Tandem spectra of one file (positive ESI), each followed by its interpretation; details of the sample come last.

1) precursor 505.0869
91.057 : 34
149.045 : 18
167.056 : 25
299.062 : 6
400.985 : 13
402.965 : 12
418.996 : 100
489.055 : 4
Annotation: Unknown. Retention 674 s.

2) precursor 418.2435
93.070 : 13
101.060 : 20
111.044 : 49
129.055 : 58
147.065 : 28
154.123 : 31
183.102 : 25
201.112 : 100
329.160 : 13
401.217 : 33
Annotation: Composition C20H36NO8+; not identified further. Retention 689 s.
Peak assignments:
- 401.217: C20H33O8+ loss of NH3
- 329.160: C16H25O7+ loss of C4H11NO
- 201.112: C10H17O4+
- 183.102: C10H15O3+
- 154.123: C9H16NO+
- 147.065: C6H11O4+
- 129.055: C6H9O3+
- 111.044: C6H7O2+
- 101.060: C5H9O2+
- 93.070: C7H9+

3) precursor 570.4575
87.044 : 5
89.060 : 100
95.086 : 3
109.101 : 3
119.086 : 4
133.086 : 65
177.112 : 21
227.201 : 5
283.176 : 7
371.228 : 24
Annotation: C29H64NO9+; most likely C29H60O9 as [M+NH4]+. No structure assigned. Likely class: Organooxygen compounds. Retention 672 s.
Peak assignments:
- 371.228: C16H35O9+
- 283.176: C12H27O7+
- 227.201: C14H27O2+
- 177.112: C8H17O4+
- 133.086: C6H13O3+
- 119.086: C9H11+
- 89.060: C4H9O2+
- 87.044: C4H7O2+
Structure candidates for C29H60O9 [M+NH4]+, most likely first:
- CCCCCCCCCCCC(C)OCCOCCOCCOCCOCCOCCOCCOCCO, p=0.26
- CCCCCCCCCCCCCOCCOCCOCCOCCOCCOCCOCCOCCO, p=0.14
- CCCCCCCCCCC(CC)OCCOCCOCCOCCOCCOCCOCCOCCO (in silico), p=0.04
- CCCCCCC(CCCCCC)OCCOCCOCCOCCOCCOCCOCCOCCO (in silico), p=0.03
- none of these, p=0.53

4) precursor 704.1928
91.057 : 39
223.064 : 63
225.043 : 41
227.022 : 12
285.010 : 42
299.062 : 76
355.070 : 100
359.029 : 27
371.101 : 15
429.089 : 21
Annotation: No annotation. Retention 680 s.

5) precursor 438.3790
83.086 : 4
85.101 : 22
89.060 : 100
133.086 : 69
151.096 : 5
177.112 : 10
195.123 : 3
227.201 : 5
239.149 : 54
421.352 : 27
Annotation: C23H52NO6+; most likely C23H48O6 as [M+NH4]+. No structure assigned. Retention 663 s.
Peak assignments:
- 421.352: C23H49O6+ loss of NH3
- 239.149: C10H23O6+
- 227.201: C14H27O2+
- 151.096: C6H15O4+
- 85.101: C6H13+
Structure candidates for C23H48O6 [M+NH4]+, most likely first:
- 2-[2-[2-[2-(2-tridecoxyethoxy)ethoxy]ethoxy]ethoxy]ethanol, CCCCCCCCCCCCCOCCOCCOCCOCCOCCO, p=0.30
- none of these, p=0.70

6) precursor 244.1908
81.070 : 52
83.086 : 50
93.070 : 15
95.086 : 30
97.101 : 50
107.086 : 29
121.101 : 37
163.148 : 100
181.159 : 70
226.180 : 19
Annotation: Composition C13H26NO3+; not identified further. Retention 686 s.
Peak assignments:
- 226.180: C13H24NO2+ loss of H2O
- 181.159: C12H21O+ loss of CH5NO2
- 163.148: C12H19+ loss of CH7NO3
- 121.101: C9H13+
- 107.086: C8H11+
- 97.101: C7H13+
- 95.086: C7H11+
- 93.070: C7H9+
- 83.086: C6H11+
- 81.070: C6H9+

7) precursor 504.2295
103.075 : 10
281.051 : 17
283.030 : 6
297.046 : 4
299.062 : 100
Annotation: No confident match or formula. Retention 681 s.

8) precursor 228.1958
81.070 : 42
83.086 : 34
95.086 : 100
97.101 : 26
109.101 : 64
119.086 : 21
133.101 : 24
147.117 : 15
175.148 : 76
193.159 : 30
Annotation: Composition C13H26NO2+; not identified further. Likely class: Fatty Acyls. Retention 685 s.
Peak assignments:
- 193.159: C13H21O+ loss of H2O + NH3
- 175.148: C13H19+ loss of 2 H2O + NH3
- 147.117: C11H15+ loss of C2H11NO2
- 133.101: C10H13+ loss of C3H13NO2
- 119.086: C9H11+
- 109.101: C8H13+
- 97.101: C7H13+
- 95.086: C7H11+
- 83.086: C6H11+
- 81.070: C6H9+

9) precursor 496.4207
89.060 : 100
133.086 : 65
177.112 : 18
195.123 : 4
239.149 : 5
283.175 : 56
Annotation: C26H58NO7+; most likely C26H54O7 as [M+NH4]+. No structure assigned. Retention 681 s.
Peak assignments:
- 283.175: C12H27O7+
- 239.149: C10H23O6+
- 195.123: C8H19O5+
Structure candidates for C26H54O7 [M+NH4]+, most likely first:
- 3,6,9,12,15,18-Hexaoxadotriacontan-1-ol, CCCCCCCCCCCCCCOCCOCCOCCOCCOCCOCCO, p=0.30
- CCCCCCCCCCCCC(C)OCCOCCOCCOCCOCCOCCO (in silico), p=0.07
- none of these, p=0.63

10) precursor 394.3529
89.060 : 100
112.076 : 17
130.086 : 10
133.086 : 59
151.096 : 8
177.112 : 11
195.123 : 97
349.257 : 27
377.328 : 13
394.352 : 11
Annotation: C21H48NO5+; most likely C21H44O5 as [M+NH4]+. No structure assigned. Likely class: Organooxygen compounds. Retention 675 s.
Peak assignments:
- 394.352: precursor
- 377.328: C21H45O5+ loss of NH3
- 195.123: C8H19O5+
- 151.096: C6H15O4+
Structure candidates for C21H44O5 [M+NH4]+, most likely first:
- 2-[2-[2-(2-tridecoxyethoxy)ethoxy]ethoxy]ethanol, CCCCCCCCCCCCCOCCOCCOCCOCCO, p=0.13
- 2-[2-[2-(2-tridecan-7-yloxyethoxy)ethoxy]ethoxy]ethanol, CCCCCCC(CCCCCC)OCCOCCOCCOCCO, p=0.06
- CCCCCCCCCCCC(C)OCCOCCOCCOCCO (in silico), p=0.04
- none of these, p=0.77

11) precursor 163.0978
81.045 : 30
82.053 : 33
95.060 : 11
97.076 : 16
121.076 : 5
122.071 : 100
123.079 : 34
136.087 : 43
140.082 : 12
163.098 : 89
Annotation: Composition C8H11N4+; not identified further. Retention 693 s.
Peak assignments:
- 163.098: precursor
- 136.087: C7H10N3+ loss of HCN
- 123.079: C6H9N3+•
- 122.071: C6H8N3+ loss of C2H3N
- 121.076: C7H9N2+ loss of CH2N2
- 97.076: C5H9N2+ loss of C3H2N2
- 95.060: C5H7N2+ loss of C3H4N2
- 81.045: C4H5N2+ loss of C4H6N2

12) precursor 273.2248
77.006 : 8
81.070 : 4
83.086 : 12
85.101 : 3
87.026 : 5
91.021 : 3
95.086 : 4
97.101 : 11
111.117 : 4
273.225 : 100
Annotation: C16H33OS+; most likely C16H32OS as [M+H]+. No structure assigned. Retention 655 s.
Peak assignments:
- 273.225: precursor
- 111.117: C8H15+
- 97.101: C7H13+
- 95.086: C7H11+
- 91.021: C3H7OS+
- 87.026: C4H7S+
- 85.101: C6H13+
- 83.086: C6H11+
- 81.070: C6H9+
- 77.006: C2H5OS+

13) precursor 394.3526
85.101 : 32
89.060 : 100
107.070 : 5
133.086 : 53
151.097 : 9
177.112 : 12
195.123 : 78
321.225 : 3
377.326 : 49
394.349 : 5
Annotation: C21H48NO5+; most likely C21H44O5 as [M+NH4]+. No structure assigned. Retention 661 s.
Peak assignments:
- 394.349: precursor
- 377.326: C21H45O5+ loss of NH3
- 195.123: C8H19O5+
- 151.097: C6H15O4+
- 107.070: C4H11O3+
- 85.101: C6H13+
Structure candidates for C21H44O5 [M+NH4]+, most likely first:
- 2-[2-[2-(2-tridecoxyethoxy)ethoxy]ethoxy]ethanol, CCCCCCCCCCCCCOCCOCCOCCOCCO, p=0.13
- 2-[2-[2-(2-tridecan-7-yloxyethoxy)ethoxy]ethoxy]ethanol, CCCCCCC(CCCCCC)OCCOCCOCCOCCO, p=0.06
- CCCCCCCCCCCC(C)OCCOCCOCCOCCO (in silico), p=0.04
- none of these, p=0.77

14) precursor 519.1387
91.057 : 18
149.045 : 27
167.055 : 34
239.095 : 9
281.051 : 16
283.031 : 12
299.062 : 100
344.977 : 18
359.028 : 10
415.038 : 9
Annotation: Not annotated. Retention 678 s.

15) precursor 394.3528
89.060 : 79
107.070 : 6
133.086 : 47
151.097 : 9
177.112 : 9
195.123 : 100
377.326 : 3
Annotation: C21H48NO5+; most likely C21H44O5 as [M+NH4]+. No structure assigned. Likely class: Organooxygen compounds. Retention 669 s.
Peak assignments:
- 195.123: C8H19O5+
- 151.097: C6H15O4+
- 107.070: C4H11O3+
Structure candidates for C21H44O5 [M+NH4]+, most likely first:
- 2-[2-[2-(2-tridecoxyethoxy)ethoxy]ethoxy]ethanol, CCCCCCCCCCCCCOCCOCCOCCOCCO, p=0.13
- 2-[2-[2-(2-tridecan-7-yloxyethoxy)ethoxy]ethoxy]ethanol, CCCCCCC(CCCCCC)OCCOCCOCCOCCO, p=0.06
- CCCCCCCCCCCC(C)OCCOCCOCCOCCO (in silico), p=0.04
- none of these, p=0.77

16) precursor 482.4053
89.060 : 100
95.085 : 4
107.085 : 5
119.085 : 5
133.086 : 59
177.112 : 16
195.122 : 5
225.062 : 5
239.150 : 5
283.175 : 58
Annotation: C25H56NO7+; most likely C25H52O7 as [M+NH4]+. No structure assigned. Likely class: Organooxygen compounds. Retention 675 s.
Peak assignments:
- 283.175: C12H27O7+
- 195.122: C8H19O5+
- 119.085: C9H11+
- 107.085: C8H11+
- 95.085: C7H11+
Structure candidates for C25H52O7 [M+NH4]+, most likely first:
- CCCCCCCCCCCCCOCCOCCOCCOCCOCCOCCO, p=0.28
- CCCCCCCCCCCC(C)OCCOCCOCCOCCOCCOCCO (in silico), p=0.06
- none of these, p=0.66

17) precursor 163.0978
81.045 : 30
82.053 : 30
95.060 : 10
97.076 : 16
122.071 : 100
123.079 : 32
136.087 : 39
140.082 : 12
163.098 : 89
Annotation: Composition C8H11N4+; not identified further. Retention 687 s.
Peak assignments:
- 163.098: precursor
- 136.087: C7H10N3+ loss of HCN
- 123.079: C6H9N3+•
- 122.071: C6H8N3+ loss of C2H3N
- 97.076: C5H9N2+ loss of C3H2N2
- 95.060: C5H7N2+ loss of C3H4N2
- 81.045: C4H5N2+ loss of C4H6N2

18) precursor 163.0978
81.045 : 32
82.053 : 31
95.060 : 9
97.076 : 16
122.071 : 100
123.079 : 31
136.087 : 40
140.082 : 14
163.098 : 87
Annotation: Composition C8H11N4+; not identified further. Retention 679 s.
Peak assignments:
- 163.098: precursor
- 136.087: C7H10N3+ loss of HCN
- 123.079: C6H9N3+•
- 122.071: C6H8N3+ loss of C2H3N
- 97.076: C5H9N2+ loss of C3H2N2
- 95.060: C5H7N2+ loss of C3H4N2
- 81.045: C4H5N2+ loss of C4H6N2

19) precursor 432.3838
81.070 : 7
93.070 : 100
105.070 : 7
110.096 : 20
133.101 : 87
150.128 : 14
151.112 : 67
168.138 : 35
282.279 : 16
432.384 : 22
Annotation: C28H50NO2+; most likely C28H49NO2 as [M+H]+. No structure assigned. Retention 690 s.
Peak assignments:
- 432.384: precursor
- 282.279: C18H36NO+
- 168.138: C10H18NO+
- 151.112: C10H15O+
- 150.128: C10H16N+
- 133.101: C10H13+
- 110.096: C7H12N+
- 105.070: C8H9+
- 93.070: C7H9+
- 81.070: C6H9+

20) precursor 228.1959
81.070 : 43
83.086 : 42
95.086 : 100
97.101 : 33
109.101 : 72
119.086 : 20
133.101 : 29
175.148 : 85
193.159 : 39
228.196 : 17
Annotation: Composition C13H26NO2+; not identified further. Retention 679 s.
Peak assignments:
- 228.196: precursor
- 193.159: C13H21O+ loss of H2O + NH3
- 175.148: C13H19+ loss of 2 H2O + NH3
- 133.101: C10H13+ loss of C3H13NO2
- 119.086: C9H11+
- 109.101: C8H13+
- 97.101: C7H13+
- 95.086: C7H11+
- 83.086: C6H11+
- 81.070: C6H9+

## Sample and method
Source given for the study: environmental samples
MS platform: Q Exactive
Study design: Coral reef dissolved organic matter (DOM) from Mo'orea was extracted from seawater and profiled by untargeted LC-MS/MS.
Method: Q Exactive LC-MS/MS, PPL extract
Setting: coral reef, Mo'orea
Material: seawater DOM (PPL extract)
Data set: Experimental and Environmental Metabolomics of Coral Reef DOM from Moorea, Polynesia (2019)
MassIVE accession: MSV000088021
